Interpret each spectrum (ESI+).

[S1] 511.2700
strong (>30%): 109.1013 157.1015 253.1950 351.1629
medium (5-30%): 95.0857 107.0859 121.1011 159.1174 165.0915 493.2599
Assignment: C27H43O7S+; most likely C27H42O7S as [M+H]+. No structure assigned. Likely class: Steroids and steroid derivatives. (p = 0.96). Observed at 256 s.
Peak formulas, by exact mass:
95.0857 C7H11+
107.0859 C8H11+
109.1013 C8H13+
121.1011 C9H13+
157.1015 C12H13+
159.1174 C12H15+
165.0915 C10H13O2+
253.1950 C19H25+
351.1629 C19H27O4S+
493.2599 C27H41O6S+ (H2O lost)

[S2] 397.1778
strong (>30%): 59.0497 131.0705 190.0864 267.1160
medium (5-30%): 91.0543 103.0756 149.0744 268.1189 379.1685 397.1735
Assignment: C19H29N2O5S+; most likely C19H28N2O5S as [M+H]+. No structure assigned. (p = 0.95). Observed at 199 s.
Peak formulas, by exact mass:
59.0497 C3H7O+
91.0543 C7H7+
103.0756 C5H11O2+
131.0705 C6H11O3+
149.0744 C5H13N2OS+
190.0864 C11H12NO2+
267.1160 C13H19N2O2S+
379.1685 C19H27N2O4S+ (H2O lost)
Chance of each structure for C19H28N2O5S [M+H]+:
CC(C)(CO)C(O)C(=O)NCCC(=O)NCCSC(=O)Cc1ccccc1 (in silico) (21%)
other (79%)

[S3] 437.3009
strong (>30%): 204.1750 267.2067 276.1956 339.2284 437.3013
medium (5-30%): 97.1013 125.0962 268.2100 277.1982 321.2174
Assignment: Best ion formula, uncertain: C24H41N2O5+. (p = 0.64). Observed at 258 s.
Peak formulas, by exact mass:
97.1013 C7H13+
125.0962 C8H13O+
204.1750 C14H22N+
267.2067 C15H27N2O2+
276.1956 C17H26NO2+
321.2174 C18H29N2O3+
339.2284 C18H31N2O4+ (C6H10O lost)
437.3013 C24H41N2O5+ (precursor)

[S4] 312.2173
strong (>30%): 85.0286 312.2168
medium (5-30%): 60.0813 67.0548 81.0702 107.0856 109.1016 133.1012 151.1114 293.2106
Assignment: Lipid: CAR 10:2 (C17H29NO4, [M+H]+). Double-bond position and branching are not determined. Observed at 204 s.
Peak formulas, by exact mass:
60.0813 C3H10N+
67.0548 C5H7+
81.0702 C6H9+
85.0286 C4H5O2+
107.0856 C8H11+
109.1016 C8H13+
133.1012 C10H13+
151.1114 C10H15O+
312.2168 C17H30NO4+ (precursor)

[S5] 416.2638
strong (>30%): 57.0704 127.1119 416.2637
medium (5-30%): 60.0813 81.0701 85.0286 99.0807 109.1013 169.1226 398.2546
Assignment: Level 4: C21H37NO7 | [M+H]+. Observed at 199 s.
Peak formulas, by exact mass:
57.0704 C4H9+
60.0813 C3H10N+
81.0701 C6H9+
85.0286 C4H5O2+
99.0807 C6H11O+
109.1013 C8H13+
127.1119 C8H15O+
169.1226 C10H17O2+
398.2546 C21H36NO6+ (H2O lost)
416.2637 C21H38NO7+ (precursor)

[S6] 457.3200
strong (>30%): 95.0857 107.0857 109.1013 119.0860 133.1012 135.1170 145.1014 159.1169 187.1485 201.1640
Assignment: Formula only (level 4): C31H40N2O, [M+H]+. Observed at 250 s.
Peak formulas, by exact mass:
95.0857 C7H11+
107.0857 C8H11+
109.1013 C8H13+
119.0860 C9H11+
133.1012 C10H13+
135.1170 C10H15+
145.1014 C11H13+
159.1169 C12H15+
187.1485 C14H19+
201.1640 C15H21+

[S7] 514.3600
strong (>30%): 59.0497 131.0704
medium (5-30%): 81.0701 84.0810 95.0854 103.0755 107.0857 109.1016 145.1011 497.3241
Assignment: Ion formula C24H52NO10+; adduct and structure open. (p = 1.00). Observed at 246 s.
Peak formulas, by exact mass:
59.0497 C3H7O+
81.0701 C6H9+
95.0854 C7H11+
103.0755 C5H11O2+
107.0857 C8H11+
109.1016 C8H13+
131.0704 C6H11O3+
145.1011 C11H13+

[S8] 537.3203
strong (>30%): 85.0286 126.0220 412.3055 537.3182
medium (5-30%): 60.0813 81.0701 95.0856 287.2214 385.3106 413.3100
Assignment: C25H49N2O8S+; most likely C25H48N2O8S as [M+H]+. No structure assigned. Likely class: Fatty Acyls. (p = 0.94). Observed at 222 s.
Peak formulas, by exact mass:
60.0813 C3H10N+
81.0701 C6H9+
85.0286 C4H5O2+
95.0856 C7H11+
126.0220 C2H8NO3S+
287.2214 C16H31O4+
412.3055 C23H42NO5+
537.3182 C25H49N2O8S+ (precursor)
Chance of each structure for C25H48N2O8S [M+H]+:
C[N+](C)(C)CC(CC(=O)[O-])OC(=O)CCCCCCCCCCCCCCC(=O)NCCS(=O)(=O)O (in silico) (21%)
other (79%)

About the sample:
Sample origin: Mus musculus
Acquired on: Q Exactive
Preparation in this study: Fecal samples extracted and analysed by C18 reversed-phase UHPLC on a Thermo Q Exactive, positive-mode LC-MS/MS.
Medium: regular chow diet
Treatment: sleep disruption
Strain: C57BL/6N
Time: day 2 of sleep disruption
Latitude and longitude as deposited: 42.06 N, 87.67 W
Material: feces
Method: C18 RP UHPLC, Q Exactive, positive mode
Study: ONR MouseStudy
Accession: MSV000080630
